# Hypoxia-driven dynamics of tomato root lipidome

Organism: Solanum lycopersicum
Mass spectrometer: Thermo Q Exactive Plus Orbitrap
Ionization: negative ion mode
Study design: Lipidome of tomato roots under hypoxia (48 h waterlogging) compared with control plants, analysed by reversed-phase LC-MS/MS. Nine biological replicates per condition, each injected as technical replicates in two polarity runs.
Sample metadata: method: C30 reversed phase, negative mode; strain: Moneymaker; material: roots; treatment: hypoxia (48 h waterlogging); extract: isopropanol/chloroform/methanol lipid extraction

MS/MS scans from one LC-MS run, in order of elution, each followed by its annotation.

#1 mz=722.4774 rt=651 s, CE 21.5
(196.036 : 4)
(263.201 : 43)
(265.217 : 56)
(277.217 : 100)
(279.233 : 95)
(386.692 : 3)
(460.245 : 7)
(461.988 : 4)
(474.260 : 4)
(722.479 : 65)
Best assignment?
C40H69NO8P-; most likely C40H70NO8P as [M-H]-. No structure assigned.
Peaks:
  722.479 precursor
  279.233 C18H31O2-
  277.217 C18H29O2-
  265.217 C17H29O2-
  263.201 C17H27O2-

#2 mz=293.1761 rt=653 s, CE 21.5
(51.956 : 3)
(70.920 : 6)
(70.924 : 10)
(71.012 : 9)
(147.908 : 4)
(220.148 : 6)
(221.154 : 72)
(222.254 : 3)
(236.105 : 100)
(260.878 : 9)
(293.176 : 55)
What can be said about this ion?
C17H25O4-; most likely C17H26O4 as [M-H]-. No structure assigned.
Peaks:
  293.176 precursor
  236.105 C13H16O4-•
  221.154 C14H21O2- (C3H4O2 lost)
Candidates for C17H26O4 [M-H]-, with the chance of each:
  0.37 CC(C)(C)C1=CC(O)(CCC(=O)O)C=C(C(C)(C)C)C1=O
  0.04 CCOC(=O)C1=CC(O)(C(C)(C)C)C(=O)C(C(C)(C)C)=C1
  0.04 (3,5-ditert-butyl-4-hydroxyphenyl) 3-hydroxypropanoate, CC(C)(C)c1cc(OC(=O)CCO)cc(C(C)(C)C)c1O
  0.55 something else

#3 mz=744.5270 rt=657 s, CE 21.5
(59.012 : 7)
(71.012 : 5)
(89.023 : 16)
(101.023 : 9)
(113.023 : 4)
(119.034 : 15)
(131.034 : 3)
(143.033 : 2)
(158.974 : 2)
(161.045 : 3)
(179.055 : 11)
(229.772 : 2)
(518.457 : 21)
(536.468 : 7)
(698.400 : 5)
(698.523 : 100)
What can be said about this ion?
The ion is C40H74NO11-.
Peaks:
  698.523 C39H72NO9- (CH2O2 lost)
  536.468 C33H62NO4-
  518.457 C33H60NO3-
  179.055 C6H11O6-

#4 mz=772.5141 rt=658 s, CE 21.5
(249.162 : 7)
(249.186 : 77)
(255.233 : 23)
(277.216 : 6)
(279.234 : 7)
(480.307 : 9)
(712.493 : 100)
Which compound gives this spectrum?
[M+HCOO]- of PC 16:0_16:3, C40H74NO8P (rule-based lipid annotation). Chain lengths come from the fragments; sn-positions and double-bond positions are open.
Peaks:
  712.493 C39H71NO8P- (C2H4O2 lost)
  279.234 C18H31O2-
  255.233 C16H31O2-
  249.186 C16H25O2-
  249.162 C12H26O3P-

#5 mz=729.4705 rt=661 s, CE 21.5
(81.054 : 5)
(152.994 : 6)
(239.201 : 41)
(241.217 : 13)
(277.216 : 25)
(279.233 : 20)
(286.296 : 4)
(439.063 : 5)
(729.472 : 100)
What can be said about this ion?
C39H70O10P-; most likely C39H71O10P as [M-H]-. No structure assigned.
Peaks:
  729.472 precursor
  279.233 C18H31O2-
  277.216 C18H29O2-
  241.217 C15H29O2-
  239.201 C15H27O2-

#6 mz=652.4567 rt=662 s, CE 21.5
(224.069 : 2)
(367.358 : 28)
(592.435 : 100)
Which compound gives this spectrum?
Lipid: LPC 24:0 (C32H66NO7P, [M+HCOO]-). The spectrum gives chain length, not branching or attachment site.
Peaks:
  592.435 C31H63NO7P- (C2H4O2 lost)
  367.358 C24H47O2-

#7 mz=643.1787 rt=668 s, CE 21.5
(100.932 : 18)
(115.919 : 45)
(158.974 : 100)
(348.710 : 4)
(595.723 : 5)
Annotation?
No confident match or formula.

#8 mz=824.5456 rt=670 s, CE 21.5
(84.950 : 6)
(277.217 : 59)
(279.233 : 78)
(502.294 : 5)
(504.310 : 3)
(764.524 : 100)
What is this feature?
Fragments are those of a phosphatidylcholine. Mass fits PC 18:2_18:3, C44H78NO8P, as [M+HCOO]-. Double-bond positions are not determined.
Peaks:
  764.524 C43H75NO8P- (C2H4O2 lost)
  502.294 C25H45NO7P-
  279.233 C18H31O2-
  277.217 C18H29O2-

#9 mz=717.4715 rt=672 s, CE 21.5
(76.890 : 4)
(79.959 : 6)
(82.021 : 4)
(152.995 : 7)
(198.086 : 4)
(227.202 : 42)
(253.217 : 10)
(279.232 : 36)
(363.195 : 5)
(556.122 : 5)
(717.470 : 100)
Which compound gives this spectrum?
PG 14:0_18:2, C38H71O10P, [M-H]-; phosphatidylglycerol (or its isomer BMP) by its class-specific fragments.
Peaks:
  717.470 precursor
  279.232 C18H31O2-
  253.217 C16H29O2-
  227.202 C14H27O2-

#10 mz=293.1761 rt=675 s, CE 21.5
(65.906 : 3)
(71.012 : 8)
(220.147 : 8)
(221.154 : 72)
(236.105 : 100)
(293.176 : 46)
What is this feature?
The ion is C17H25O4-.
Peaks:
  293.176 precursor
  236.105 C13H16O4-•
  221.154 C14H21O2- (C3H4O2 lost)

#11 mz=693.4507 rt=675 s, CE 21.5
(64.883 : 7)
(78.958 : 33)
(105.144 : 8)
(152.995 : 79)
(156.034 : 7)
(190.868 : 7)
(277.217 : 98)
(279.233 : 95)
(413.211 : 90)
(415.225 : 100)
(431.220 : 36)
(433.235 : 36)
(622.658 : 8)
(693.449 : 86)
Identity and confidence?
Level 3: PA 18:2_18:3 | C39H67O8P | [M-H]-. Double-bond positions are not determined.
Peaks:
  693.449 precursor
  431.220 C21H36O7P-
  415.225 C21H36O6P-
  413.211 C21H34O6P-
  279.233 C18H31O2-
  277.217 C18H29O2-

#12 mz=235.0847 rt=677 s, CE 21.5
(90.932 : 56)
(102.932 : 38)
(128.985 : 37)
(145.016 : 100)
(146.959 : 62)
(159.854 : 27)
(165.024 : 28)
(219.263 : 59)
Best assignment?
Unassigned.

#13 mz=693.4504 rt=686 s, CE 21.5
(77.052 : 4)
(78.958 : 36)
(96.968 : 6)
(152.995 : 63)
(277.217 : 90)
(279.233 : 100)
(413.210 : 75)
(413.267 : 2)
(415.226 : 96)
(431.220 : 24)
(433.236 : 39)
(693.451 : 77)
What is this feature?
[M-H]- of PA 18:2_18:3, C39H67O8P (rule-based lipid annotation). Chain lengths come from the fragments; sn-positions and double-bond positions are open.
Peaks:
  693.451 precursor
  433.236 C21H38O7P-
  431.220 C21H36O7P-
  415.226 C21H36O6P-
  413.210 C21H34O6P-
  279.233 C18H31O2-
  277.217 C18H29O2-
  152.995 C3H6O5P-

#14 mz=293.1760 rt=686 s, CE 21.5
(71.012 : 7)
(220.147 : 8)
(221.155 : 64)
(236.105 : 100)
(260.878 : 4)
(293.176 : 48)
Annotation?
C17H25O4-; most likely C17H26O4 as [M-H]-. No structure assigned.
Peaks:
  293.176 precursor
  236.105 C13H16O4-•
  221.155 C14H21O2- (C3H4O2 lost)
Candidates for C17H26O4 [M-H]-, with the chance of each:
  0.37 CC(C)(C)C1=CC(O)(CCC(=O)O)C=C(C(C)(C)C)C1=O
  0.04 CCOC(=O)C1=CC(O)(C(C)(C)C)C(=O)C(C(C)(C)C)=C1
  0.04 (3,5-ditert-butyl-4-hydroxyphenyl) 3-hydroxypropanoate, CC(C)(C)c1cc(OC(=O)CCO)cc(C(C)(C)C)c1O
  0.55 something else

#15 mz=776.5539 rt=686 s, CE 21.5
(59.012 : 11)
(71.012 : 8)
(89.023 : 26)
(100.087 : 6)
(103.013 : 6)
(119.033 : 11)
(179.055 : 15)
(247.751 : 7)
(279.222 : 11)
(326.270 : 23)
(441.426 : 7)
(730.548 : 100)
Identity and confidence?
The ion is C41H78NO12-.
Peaks:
  730.548 C40H76NO10- (CH2O2 lost)
  326.270 C19H36NO3-

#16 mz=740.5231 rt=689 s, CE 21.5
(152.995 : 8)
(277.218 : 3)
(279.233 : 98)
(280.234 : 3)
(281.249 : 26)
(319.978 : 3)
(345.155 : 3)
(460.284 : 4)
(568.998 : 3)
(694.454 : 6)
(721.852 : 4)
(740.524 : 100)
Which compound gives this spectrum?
C41H75NO8P-; most likely C41H76NO8P as [M-H]-. No structure assigned. Likely class: Glycerophospholipids.
Peaks:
  740.524 precursor
  460.284 C23H43NO6P-
  281.249 C18H33O2-
  279.233 C18H31O2-
  152.995 C3H6O5P-

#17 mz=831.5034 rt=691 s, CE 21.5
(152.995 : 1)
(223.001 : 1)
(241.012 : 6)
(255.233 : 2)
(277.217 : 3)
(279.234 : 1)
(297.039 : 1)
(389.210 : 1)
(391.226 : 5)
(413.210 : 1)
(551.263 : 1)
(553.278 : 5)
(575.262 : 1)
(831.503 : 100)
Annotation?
Fragments are those of a phosphatidylinositol. Mass fits PI 16:0_18:3, C43H77O13P, as [M-H]-. Chain lengths come from the fragments; sn-positions and double-bond positions are open.
Peaks:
  831.503 precursor
  575.262 C27H44O11P-
  553.278 C25H46O11P-
  551.263 C25H44O11P-
  413.210 C21H34O6P-
  391.226 C19H36O6P-
  389.210 C19H34O6P-
  279.234 C18H31O2-
  277.217 C18H29O2-
  255.233 C16H31O2-
  241.012 C6H10O8P-
  223.001 C6H8O7P-
  152.995 C3H6O5P-

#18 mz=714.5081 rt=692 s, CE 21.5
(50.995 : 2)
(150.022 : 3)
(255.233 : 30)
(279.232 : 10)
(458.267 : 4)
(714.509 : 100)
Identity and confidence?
C39H73NO8P-; most likely C39H74NO8P as [M-H]-. No structure assigned.
Peaks:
  714.509 precursor
  458.267 C23H41NO6P-
  279.232 C18H31O2-
  255.233 C16H31O2-

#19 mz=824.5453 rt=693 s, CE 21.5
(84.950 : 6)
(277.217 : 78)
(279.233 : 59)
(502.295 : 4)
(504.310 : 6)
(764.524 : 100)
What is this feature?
Fragments are those of a phosphatidylcholine. Mass fits PC 18:2_18:3, C44H78NO8P, as [M+HCOO]-. Chain lengths come from the fragments; sn-positions and double-bond positions are open.
Peaks:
  764.524 C43H75NO8P- (C2H4O2 lost)
  504.310 C25H47NO7P-
  279.233 C18H31O2-
  277.217 C18H29O2-

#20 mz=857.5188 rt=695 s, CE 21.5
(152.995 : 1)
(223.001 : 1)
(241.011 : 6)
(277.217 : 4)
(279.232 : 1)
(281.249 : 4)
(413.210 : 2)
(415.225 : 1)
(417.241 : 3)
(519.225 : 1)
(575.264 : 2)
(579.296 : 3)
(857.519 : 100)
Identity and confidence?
Lipid: PI 18:1_18:3 (C45H79O13P, [M-H]-). Double-bond positions are not determined.
Peaks:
  857.519 precursor
  575.264 C27H44O11P-
  417.241 C21H38O6P-
  415.225 C21H36O6P-
  413.210 C21H34O6P-
  281.249 C18H33O2-
  279.232 C18H31O2-
  277.217 C18H29O2-
  241.011 C6H10O8P-
  223.001 C6H8O7P-

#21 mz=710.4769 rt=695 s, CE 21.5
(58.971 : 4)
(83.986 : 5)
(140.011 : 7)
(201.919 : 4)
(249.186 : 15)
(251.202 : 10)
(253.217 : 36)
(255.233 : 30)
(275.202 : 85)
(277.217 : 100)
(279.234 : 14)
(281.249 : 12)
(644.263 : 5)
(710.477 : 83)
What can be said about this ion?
Level 3: PE 34:4 | C39H70NO8P | [M-H]-.
Peaks:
  710.477 precursor
  281.249 C18H33O2-
  279.234 C18H31O2-
  277.217 C18H29O2-
  275.202 C18H27O2-
  255.233 C16H31O2-
  253.217 C16H29O2-
  251.202 C16H27O2-
  249.186 C16H25O2-
  140.011 C2H7NO4P-

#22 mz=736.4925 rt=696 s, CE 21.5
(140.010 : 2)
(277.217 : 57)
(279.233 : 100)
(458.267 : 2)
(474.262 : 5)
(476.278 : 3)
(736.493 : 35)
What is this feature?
[M-H]- of PE 18:2_18:3, C41H72NO8P (rule-based lipid annotation).
Peaks:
  736.493 precursor
  474.262 C23H41NO7P-
  279.233 C18H31O2-
  277.217 C18H29O2-

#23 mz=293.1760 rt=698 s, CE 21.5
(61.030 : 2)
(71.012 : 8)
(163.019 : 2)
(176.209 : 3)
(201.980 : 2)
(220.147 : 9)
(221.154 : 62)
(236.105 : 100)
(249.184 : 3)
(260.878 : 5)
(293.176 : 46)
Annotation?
C17H25O4-; most likely C17H26O4 as [M-H]-. No structure assigned.
Peaks:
  293.176 precursor
  236.105 C13H16O4-•
  221.154 C14H21O2- (C3H4O2 lost)
Candidates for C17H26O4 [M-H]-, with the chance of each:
  0.37 CC(C)(C)C1=CC(O)(CCC(=O)O)C=C(C(C)(C)C)C1=O
  0.04 CCOC(=O)C1=CC(O)(C(C)(C)C)C(=O)C(C(C)(C)C)=C1
  0.04 (3,5-ditert-butyl-4-hydroxyphenyl) 3-hydroxypropanoate, CC(C)(C)c1cc(OC(=O)CCO)cc(C(C)(C)C)c1O
  0.55 something else

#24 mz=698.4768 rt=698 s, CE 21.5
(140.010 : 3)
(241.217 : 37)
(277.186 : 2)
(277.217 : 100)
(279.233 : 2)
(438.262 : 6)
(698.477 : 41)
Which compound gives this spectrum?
Head-group and chain ions give phosphatidylethanolamine: PE 15:0_18:3, C38H70NO8P, [M-H]-. Double-bond positions are not determined.
Peaks:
  698.477 precursor
  438.262 C20H41NO7P-
  277.217 C18H29O2-
  241.217 C15H29O2-

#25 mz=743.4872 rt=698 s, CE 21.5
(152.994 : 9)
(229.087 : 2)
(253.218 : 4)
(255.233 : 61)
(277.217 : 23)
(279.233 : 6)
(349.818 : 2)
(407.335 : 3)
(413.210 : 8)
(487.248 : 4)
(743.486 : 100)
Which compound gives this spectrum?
Fragments are those of a phosphatidylglycerol (or its isomer BMP). Mass fits PG 16:0_18:3, C40H73O10P, as [M-H]-. Double-bond positions are not determined.
Peaks:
  743.486 precursor
  487.248 C24H40O8P-
  413.210 C21H34O6P-
  279.233 C18H31O2-
  277.217 C18H29O2-
  255.233 C16H31O2-
  253.218 C16H29O2-

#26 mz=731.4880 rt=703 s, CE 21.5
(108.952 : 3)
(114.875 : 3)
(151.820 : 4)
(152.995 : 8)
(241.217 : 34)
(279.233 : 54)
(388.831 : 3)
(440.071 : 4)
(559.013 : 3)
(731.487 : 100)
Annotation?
Level 3: PG 15:0_18:2 | C39H73O10P | [M-H]-.
Peaks:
  731.487 precursor
  279.233 C18H31O2-
  241.217 C15H29O2-

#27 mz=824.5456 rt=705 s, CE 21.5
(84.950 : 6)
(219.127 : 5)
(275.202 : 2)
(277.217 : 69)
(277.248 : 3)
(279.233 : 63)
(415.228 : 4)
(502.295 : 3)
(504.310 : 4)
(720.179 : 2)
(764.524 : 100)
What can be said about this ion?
Lipid: PC 18:2_18:3 (C44H78NO8P, [M+HCOO]-). Double-bond positions are not determined.
Peaks:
  764.524 C43H75NO8P- (C2H4O2 lost)
  504.310 C25H47NO7P-
  415.228 C28H31O3-
  279.233 C18H31O2-
  277.217 C18H29O2-

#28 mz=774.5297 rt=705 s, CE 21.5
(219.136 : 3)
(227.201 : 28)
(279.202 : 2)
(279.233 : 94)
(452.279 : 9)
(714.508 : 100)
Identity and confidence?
[M+HCOO]- of PC 14:0_18:2, C40H76NO8P (rule-based lipid annotation).
Peaks:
  714.508 C39H73NO8P- (C2H4O2 lost)
  452.279 C21H43NO7P-
  279.233 C18H31O2-
  227.201 C14H27O2-

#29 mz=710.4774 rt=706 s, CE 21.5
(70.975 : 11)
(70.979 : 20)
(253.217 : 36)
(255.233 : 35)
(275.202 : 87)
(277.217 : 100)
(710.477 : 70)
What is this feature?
C39H69NO8P-; most likely C39H70NO8P as [M-H]-. No structure assigned.
Peaks:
  710.477 precursor
  277.217 C18H29O2-
  275.202 C18H27O2-
  255.233 C16H31O2-
  253.217 C16H29O2-
